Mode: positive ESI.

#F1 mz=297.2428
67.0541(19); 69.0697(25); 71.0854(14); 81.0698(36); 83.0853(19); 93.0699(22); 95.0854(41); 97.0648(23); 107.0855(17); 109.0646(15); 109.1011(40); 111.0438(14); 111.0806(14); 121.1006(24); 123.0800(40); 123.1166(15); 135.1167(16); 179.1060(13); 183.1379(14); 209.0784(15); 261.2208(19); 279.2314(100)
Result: The ion is C18H33O3+. RT 744 s. Energy setting: 32.
Assigned peaks: 67.0541 C5H7+; 69.0697 C5H9+; 71.0854 C5H11+; 81.0698 C6H9+; 83.0853 C6H11+; 93.0699 C7H9+; 95.0854 C7H11+; 97.0648 C6H9O+; 107.0855 C8H11+; 109.0646 C7H9O+; 109.1011 C8H13+; 111.0438 C6H7O2+; 111.0806 C7H11O+; 135.1167 C10H15+; 183.1379 C11H19O2+; 261.2208 C18H29O+ loss of 2 H2O; 279.2314 C18H31O2+ loss of H2O

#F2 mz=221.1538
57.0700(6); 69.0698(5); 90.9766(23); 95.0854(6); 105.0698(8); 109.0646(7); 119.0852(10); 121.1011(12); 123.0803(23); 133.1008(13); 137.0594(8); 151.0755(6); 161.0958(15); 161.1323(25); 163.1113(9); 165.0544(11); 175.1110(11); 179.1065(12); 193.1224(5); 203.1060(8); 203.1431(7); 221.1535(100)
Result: The ion is C14H21O2+. RT 744 s. Energy setting: 32.
Assigned peaks: 57.0700 C4H9+; 69.0698 C5H9+; 95.0854 C7H11+; 105.0698 C8H9+; 109.0646 C7H9O+; 119.0852 C9H11+; 133.1008 C10H13+ loss of C4H8O2; 137.0594 C8H9O2+ loss of C6H12; 151.0755 C9H11O2+ loss of C5H10; 161.0958 C11H13O+ loss of C3H8O; 161.1323 C12H17+ loss of C2H4O2; 163.1113 C11H15O+ loss of C3H6O; 175.1110 C12H15O+ loss of C2H6O; 179.1065 C11H15O2+ loss of C3H6; 193.1224 C12H17O2+ loss of C2H4; 203.1431 C14H19O+ loss of H2O; 221.1535 C14H21O2+ precursor

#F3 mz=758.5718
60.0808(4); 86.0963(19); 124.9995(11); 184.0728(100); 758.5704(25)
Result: Lipid: PC 34:2 (C42H80NO8P, [M+H]+). Sum composition; the individual chains are not resolved. RT 744 s. Energy setting: 32.
Assigned peaks: 60.0808 C3H10N+; 86.0963 C5H12N+; 124.9995 C2H6O4P+; 184.0728 C5H15NO4P+; 758.5704 C42H81NO8P+ precursor

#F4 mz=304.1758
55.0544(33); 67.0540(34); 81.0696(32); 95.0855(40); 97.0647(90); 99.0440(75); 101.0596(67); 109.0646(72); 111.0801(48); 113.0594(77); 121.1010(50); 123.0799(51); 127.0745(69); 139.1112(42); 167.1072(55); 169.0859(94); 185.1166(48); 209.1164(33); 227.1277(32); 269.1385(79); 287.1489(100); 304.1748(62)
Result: C14H26NO6+; most likely C14H22O6 as [M+NH4]+. No structure assigned. RT 745 s. Energy setting: 32.
Assigned peaks: 55.0544 C4H7+; 67.0540 C5H7+; 81.0696 C6H9+; 95.0855 C7H11+; 97.0647 C6H9O+; 99.0440 C5H7O2+; 101.0596 C5H9O2+; 109.0646 C7H9O+; 111.0801 C7H11O+; 113.0594 C6H9O2+; 127.0745 C7H11O2+; 139.1112 C9H15O+; 167.1072 C10H15O2+; 169.0859 C9H13O3+; 185.1166 C10H17O3+; 209.1164 C12H17O3+ loss of C2H9NO3; 227.1277 C12H19O4+ loss of C2H7NO2; 269.1385 C14H21O5+ loss of H2O + NH3; 287.1489 C14H23O6+ loss of NH3; 304.1748 C14H26NO6+ precursor

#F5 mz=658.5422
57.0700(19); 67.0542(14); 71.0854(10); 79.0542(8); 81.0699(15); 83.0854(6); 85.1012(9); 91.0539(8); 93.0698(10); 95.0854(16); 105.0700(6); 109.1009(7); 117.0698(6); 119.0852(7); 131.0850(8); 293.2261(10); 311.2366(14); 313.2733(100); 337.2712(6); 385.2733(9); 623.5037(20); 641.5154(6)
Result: Fragments are those of a diacylglycerol. Mass fits DG 16:0_22:6, C41H68O5, as [M+NH4]+. RT 745 s. Energy setting: 32.
Assigned peaks: 57.0700 C4H9+; 67.0542 C5H7+; 71.0854 C5H11+; 79.0542 C6H7+; 81.0699 C6H9+; 83.0854 C6H11+; 85.1012 C6H13+; 91.0539 C7H7+; 93.0698 C7H9+; 95.0854 C7H11+; 105.0700 C8H9+; 109.1009 C8H13+; 117.0698 C9H9+; 119.0852 C9H11+; 131.0850 C10H11+; 293.2261 C22H29+; 311.2366 C22H31O+; 313.2733 C19H37O3+; 337.2712 C21H37O3+; 385.2733 C25H37O3+; 623.5037 C41H67O4+ loss of H2O + NH3; 641.5154 C41H69O5+ loss of NH3

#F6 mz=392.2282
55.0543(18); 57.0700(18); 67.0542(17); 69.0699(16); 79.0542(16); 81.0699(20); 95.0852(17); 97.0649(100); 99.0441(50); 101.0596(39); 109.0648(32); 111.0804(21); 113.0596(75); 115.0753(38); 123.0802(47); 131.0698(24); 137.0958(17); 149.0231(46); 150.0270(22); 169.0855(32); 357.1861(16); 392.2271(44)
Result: C18H34NO8+; most likely C18H30O8 as [M+NH4]+. No structure assigned. RT 745 s. Energy setting: 32.
Assigned peaks: 55.0543 C4H7+; 57.0700 C4H9+; 67.0542 C5H7+; 69.0699 C5H9+; 79.0542 C6H7+; 81.0699 C6H9+; 95.0852 C7H11+; 97.0649 C6H9O+; 99.0441 C5H7O2+; 101.0596 C5H9O2+; 109.0648 C7H9O+; 111.0804 C7H11O+; 113.0596 C6H9O2+; 115.0753 C6H11O2+; 131.0698 C6H11O3+; 137.0958 C9H13O+; 149.0231 C8H5O3+; 169.0855 C9H13O3+; 392.2271 C18H34NO8+ precursor

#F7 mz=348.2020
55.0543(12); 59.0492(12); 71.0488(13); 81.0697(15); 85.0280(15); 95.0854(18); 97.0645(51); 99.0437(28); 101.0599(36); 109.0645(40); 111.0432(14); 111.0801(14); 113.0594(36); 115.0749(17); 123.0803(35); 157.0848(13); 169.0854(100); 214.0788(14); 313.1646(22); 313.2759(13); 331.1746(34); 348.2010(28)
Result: The ion is C16H30NO7+. RT 745 s. Energy setting: 32.
Assigned peaks: 55.0543 C4H7+; 59.0492 C3H7O+; 71.0488 C4H7O+; 81.0697 C6H9+; 85.0280 C4H5O2+; 95.0854 C7H11+; 97.0645 C6H9O+; 99.0437 C5H7O2+; 101.0599 C5H9O2+; 109.0645 C7H9O+; 111.0432 C6H7O2+; 111.0801 C7H11O+; 113.0594 C6H9O2+; 115.0749 C6H11O2+; 157.0848 C8H13O3+; 169.0854 C9H13O3+; 313.1646 C16H25O6+ loss of H2O + NH3; 331.1746 C16H27O7+ loss of NH3; 348.2010 C16H30NO7+ precursor

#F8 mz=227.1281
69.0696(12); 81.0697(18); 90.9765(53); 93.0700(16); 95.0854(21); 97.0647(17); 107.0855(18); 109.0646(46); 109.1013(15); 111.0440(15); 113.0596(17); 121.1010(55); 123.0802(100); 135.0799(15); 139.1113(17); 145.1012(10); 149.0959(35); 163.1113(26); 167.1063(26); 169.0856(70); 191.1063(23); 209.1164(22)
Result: The ion is C12H19O4+. RT 746 s. Energy setting: 32.
Assigned peaks: 69.0696 C5H9+; 81.0697 C6H9+; 93.0700 C7H9+; 95.0854 C7H11+; 97.0647 C6H9O+; 107.0855 C8H11+; 109.0646 C7H9O+; 109.1013 C8H13+; 111.0440 C6H7O2+; 113.0596 C6H9O2+; 135.0799 C9H11O+ loss of C3H8O3; 139.1113 C9H15O+ loss of C3H4O3; 145.1012 C11H13+ loss of CH6O4; 149.0959 C10H13O+ loss of C2H6O3; 163.1113 C11H15O+ loss of CH2O2 + H2O; 167.1063 C10H15O2+ loss of C2H4O2; 169.0856 C9H13O3+ loss of C3H6O; 191.1063 C12H15O2+ loss of 2 H2O; 209.1164 C12H17O3+ loss of H2O

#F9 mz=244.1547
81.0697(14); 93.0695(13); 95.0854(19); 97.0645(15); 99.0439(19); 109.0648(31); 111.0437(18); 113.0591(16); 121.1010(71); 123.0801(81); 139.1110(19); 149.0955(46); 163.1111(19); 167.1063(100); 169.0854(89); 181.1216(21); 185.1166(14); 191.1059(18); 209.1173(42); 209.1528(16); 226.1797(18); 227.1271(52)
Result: The ion is C12H22NO4+. RT 746 s. Energy setting: 32.
Assigned peaks: 81.0697 C6H9+; 93.0695 C7H9+; 95.0854 C7H11+; 97.0645 C6H9O+; 99.0439 C5H7O2+; 109.0648 C7H9O+; 111.0437 C6H7O2+; 113.0591 C6H9O2+; 139.1110 C9H15O+; 149.0955 C10H13O+ loss of C2H9NO3; 163.1111 C11H15O+ loss of CH7NO3; 167.1063 C10H15O2+ loss of C2H7NO2; 169.0854 C9H13O3+ loss of C3H9NO; 181.1216 C11H17O2+ loss of CH5NO2; 185.1166 C10H17O3+ loss of C2H5NO; 191.1059 C12H15O2+ loss of 2 H2O + NH3; 209.1173 C12H17O3+ loss of H2O + NH3; 227.1271 C12H19O4+ loss of NH3

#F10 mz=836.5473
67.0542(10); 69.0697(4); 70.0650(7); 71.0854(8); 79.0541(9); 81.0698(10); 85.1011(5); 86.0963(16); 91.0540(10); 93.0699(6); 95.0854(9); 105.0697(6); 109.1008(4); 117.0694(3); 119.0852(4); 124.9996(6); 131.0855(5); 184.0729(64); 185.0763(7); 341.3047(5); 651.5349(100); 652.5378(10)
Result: PS 40:6, C46H78NO10P, [M+H]+; phosphatidylserine by its class-specific fragments. RT 746 s. Energy setting: 32.
Assigned peaks: 67.0542 C5H7+; 70.0650 C4H8N+; 71.0854 C5H11+; 79.0541 C6H7+; 81.0698 C6H9+; 85.1011 C6H13+; 91.0540 C7H7+; 93.0699 C7H9+; 95.0854 C7H11+; 105.0697 C8H9+; 109.1008 C8H13+; 119.0852 C9H11+; 131.0855 C10H11+; 341.3047 C21H41O3+

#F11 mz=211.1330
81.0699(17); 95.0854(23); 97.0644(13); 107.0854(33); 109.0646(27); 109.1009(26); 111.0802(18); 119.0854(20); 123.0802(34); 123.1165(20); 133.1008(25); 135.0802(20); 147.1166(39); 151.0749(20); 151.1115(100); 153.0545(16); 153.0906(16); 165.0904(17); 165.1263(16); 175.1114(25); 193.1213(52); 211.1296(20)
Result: The ion is C12H19O3+. RT 747 s. Energy setting: 32.
Assigned peaks: 81.0699 C6H9+; 95.0854 C7H11+; 97.0644 C6H9O+; 107.0854 C8H11+; 109.0646 C7H9O+; 109.1009 C8H13+; 111.0802 C7H11O+; 119.0854 C9H11+ loss of C3H8O3; 133.1008 C10H13+ loss of C2H6O3; 135.0802 C9H11O+ loss of C3H8O2; 147.1166 C11H15+ loss of CH2O2 + H2O; 151.0749 C9H11O2+ loss of C3H8O; 151.1115 C10H15O+ loss of C2H4O2; 153.0545 C8H9O3+ loss of C4H10; 153.0906 C9H13O2+ loss of C3H6O; 165.0904 C10H13O2+ loss of C2H6O; 165.1263 C11H17O+ loss of CH2O2; 175.1114 C12H15O+ loss of 2 H2O; 193.1213 C12H17O2+ loss of H2O

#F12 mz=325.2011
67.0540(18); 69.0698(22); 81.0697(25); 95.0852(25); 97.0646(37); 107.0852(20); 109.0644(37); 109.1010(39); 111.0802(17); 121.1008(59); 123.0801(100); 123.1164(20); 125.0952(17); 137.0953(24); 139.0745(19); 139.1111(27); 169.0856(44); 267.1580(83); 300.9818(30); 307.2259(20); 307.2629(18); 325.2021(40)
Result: The ion is C18H29O5+. RT 747 s. Energy setting: 32.
Assigned peaks: 67.0540 C5H7+; 69.0698 C5H9+; 81.0697 C6H9+; 95.0852 C7H11+; 97.0646 C6H9O+; 107.0852 C8H11+; 109.0644 C7H9O+; 109.1010 C8H13+; 111.0802 C7H11O+; 125.0952 C8H13O+; 137.0953 C9H13O+; 139.0745 C8H11O2+; 139.1111 C9H15O+; 169.0856 C9H13O3+; 267.1580 C15H23O4+ loss of C3H6O; 325.2021 C18H29O5+ precursor

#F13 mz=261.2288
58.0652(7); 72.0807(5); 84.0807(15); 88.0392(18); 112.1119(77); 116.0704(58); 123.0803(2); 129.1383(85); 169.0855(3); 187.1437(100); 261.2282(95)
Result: Level 3: related to the [M+H]+ ion of N1-acetylspermine, CC(=O)NCCCNCCCCNCCCN, with +O (+15.9949 Da). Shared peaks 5, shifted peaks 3. Likely C12H28N4O2, observed as [M+H]+. Probably an extra oxygen (hydroxylated or oxidized form); the site is not known. The formula is firmer than the structure. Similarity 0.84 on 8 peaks. RT 748 s. Energy setting: 32.
Assigned peaks: 58.0652 C3H8N+; 72.0807 C4H10N+; 84.0807 C5H10N+; 88.0392 C3H6NO2+; 112.1119 C7H14N+; 116.0704 C5H10NO2+; 129.1383 C7H17N2+; 187.1437 C9H19N2O2+ loss of C3H10N2; 261.2282 C12H29N4O2+ precursor

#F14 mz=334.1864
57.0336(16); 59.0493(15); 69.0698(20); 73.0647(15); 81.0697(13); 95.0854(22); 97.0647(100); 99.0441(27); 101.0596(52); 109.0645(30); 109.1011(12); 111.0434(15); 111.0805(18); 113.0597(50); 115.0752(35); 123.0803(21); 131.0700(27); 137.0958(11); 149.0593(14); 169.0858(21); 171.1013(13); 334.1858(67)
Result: The ion is C15H28NO7+. RT 748 s. Energy setting: 32.
Assigned peaks: 57.0336 C3H5O+; 59.0493 C3H7O+; 69.0698 C5H9+; 73.0647 C4H9O+; 81.0697 C6H9+; 95.0854 C7H11+; 97.0647 C6H9O+; 99.0441 C5H7O2+; 101.0596 C5H9O2+; 109.0645 C7H9O+; 109.1011 C8H13+; 111.0434 C6H7O2+; 111.0805 C7H11O+; 113.0597 C6H9O2+; 115.0752 C6H11O2+; 131.0700 C6H11O3+; 137.0958 C9H13O+; 149.0593 C9H9O2+; 169.0858 C9H13O3+; 171.1013 C9H15O3+; 334.1858 C15H28NO7+ precursor

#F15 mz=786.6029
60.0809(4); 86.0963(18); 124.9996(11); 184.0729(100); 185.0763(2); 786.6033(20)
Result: Level 3: PC 36:2 | C44H84NO8P | [M+H]+. Only the total of carbons and double bonds is known. RT 748 s. Energy setting: 32.
Assigned peaks: 60.0809 C3H10N+; 86.0963 C5H12N+; 124.9996 C2H6O4P+; 184.0729 C5H15NO4P+; 786.6033 C44H85NO8P+ precursor

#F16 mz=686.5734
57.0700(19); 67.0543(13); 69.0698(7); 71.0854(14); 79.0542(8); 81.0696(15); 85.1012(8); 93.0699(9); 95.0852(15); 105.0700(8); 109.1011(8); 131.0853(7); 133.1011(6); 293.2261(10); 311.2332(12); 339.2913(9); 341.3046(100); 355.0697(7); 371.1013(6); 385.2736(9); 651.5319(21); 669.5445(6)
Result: Level 3: DG 18:0_22:6 | C43H72O5 | [M+NH4]+. Double-bond positions are not determined. RT 749 s. Energy setting: 32.
Assigned peaks: 57.0700 C4H9+; 67.0543 C5H7+; 69.0698 C5H9+; 71.0854 C5H11+; 79.0542 C6H7+; 81.0696 C6H9+; 85.1012 C6H13+; 93.0699 C7H9+; 95.0852 C7H11+; 105.0700 C8H9+; 109.1011 C8H13+; 131.0853 C10H11+; 133.1011 C10H13+; 293.2261 C22H29+; 341.3046 C21H41O3+; 385.2736 C25H37O3+; 651.5319 C43H71O4+ loss of H2O + NH3; 669.5445 C43H73O5+ loss of NH3

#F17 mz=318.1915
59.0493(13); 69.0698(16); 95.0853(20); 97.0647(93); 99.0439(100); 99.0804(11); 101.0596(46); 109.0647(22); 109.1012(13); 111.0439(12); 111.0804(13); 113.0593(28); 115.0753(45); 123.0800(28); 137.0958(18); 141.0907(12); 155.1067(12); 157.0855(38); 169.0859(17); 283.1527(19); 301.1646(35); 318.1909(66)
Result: The ion is C15H28NO6+. RT 749 s. Energy setting: 32.
Assigned peaks: 59.0493 C3H7O+; 69.0698 C5H9+; 95.0853 C7H11+; 97.0647 C6H9O+; 99.0439 C5H7O2+; 99.0804 C6H11O+; 101.0596 C5H9O2+; 109.0647 C7H9O+; 109.1012 C8H13+; 111.0439 C6H7O2+; 111.0804 C7H11O+; 113.0593 C6H9O2+; 115.0753 C6H11O2+; 137.0958 C9H13O+; 141.0907 C8H13O2+; 155.1067 C9H15O2+; 157.0855 C8H13O3+; 169.0859 C9H13O3+; 283.1527 C15H23O5+ loss of H2O + NH3; 301.1646 C15H25O6+ loss of NH3; 318.1909 C15H28NO6+ precursor

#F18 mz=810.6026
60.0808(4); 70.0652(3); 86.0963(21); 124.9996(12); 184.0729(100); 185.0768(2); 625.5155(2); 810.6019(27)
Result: Level 3: PC 38:4 | C46H84NO8P | [M+H]+. RT 749 s. Energy setting: 32.
Assigned peaks: 60.0808 C3H10N+; 86.0963 C5H12N+; 124.9996 C2H6O4P+; 184.0729 C5H15NO4P+; 810.6019 C46H85NO8P+ precursor

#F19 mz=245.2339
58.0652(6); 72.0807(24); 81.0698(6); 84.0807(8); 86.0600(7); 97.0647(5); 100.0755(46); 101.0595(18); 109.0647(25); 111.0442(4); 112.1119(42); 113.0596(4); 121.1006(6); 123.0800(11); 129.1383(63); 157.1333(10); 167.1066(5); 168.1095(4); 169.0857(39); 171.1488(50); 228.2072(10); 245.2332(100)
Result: C12H28N4O, [M+H]+: N1-acetylspermine or an isomer (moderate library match). C(CCCNCCCN)NCCCNC(C)=O. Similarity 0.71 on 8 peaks. RT 750 s. Energy setting: 32.
Assigned peaks: 58.0652 C3H8N+; 72.0807 C4H10N+; 84.0807 C5H10N+; 100.0755 C5H10NO+; 112.1119 C7H14N+; 129.1383 C7H17N2+; 171.1488 C9H19N2O+ loss of C3H10N2; 245.2332 C12H29N4O+ precursor

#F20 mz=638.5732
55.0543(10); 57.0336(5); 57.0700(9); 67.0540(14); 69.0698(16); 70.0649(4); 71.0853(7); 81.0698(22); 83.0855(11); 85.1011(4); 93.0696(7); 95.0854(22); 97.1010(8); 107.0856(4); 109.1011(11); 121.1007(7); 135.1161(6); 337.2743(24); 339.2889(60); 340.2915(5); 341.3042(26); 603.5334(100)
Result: Lipid: DG 36:2 (C39H72O5, [M+NH4]+). Only the total of carbons and double bonds is known. RT 750 s. Energy setting: 32.
Assigned peaks: 55.0543 C4H7+; 57.0336 C3H5O+; 57.0700 C4H9+; 67.0540 C5H7+; 69.0698 C5H9+; 70.0649 C4H8N+; 71.0853 C5H11+; 81.0698 C6H9+; 83.0855 C6H11+; 85.1011 C6H13+; 93.0696 C7H9+; 95.0854 C7H11+; 97.1010 C7H13+; 107.0856 C8H11+; 109.1011 C8H13+; 135.1161 C10H15+; 337.2743 C21H37O3+; 339.2889 C21H39O3+; 341.3042 C21H41O3+; 603.5334 C39H71O4+ loss of H2O + NH3

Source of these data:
Species: Mus musculus
Acquired on: Thermo Q Exactive HF hybrid Orbitrap
Material: liver
Medium: standard chow diet
Project: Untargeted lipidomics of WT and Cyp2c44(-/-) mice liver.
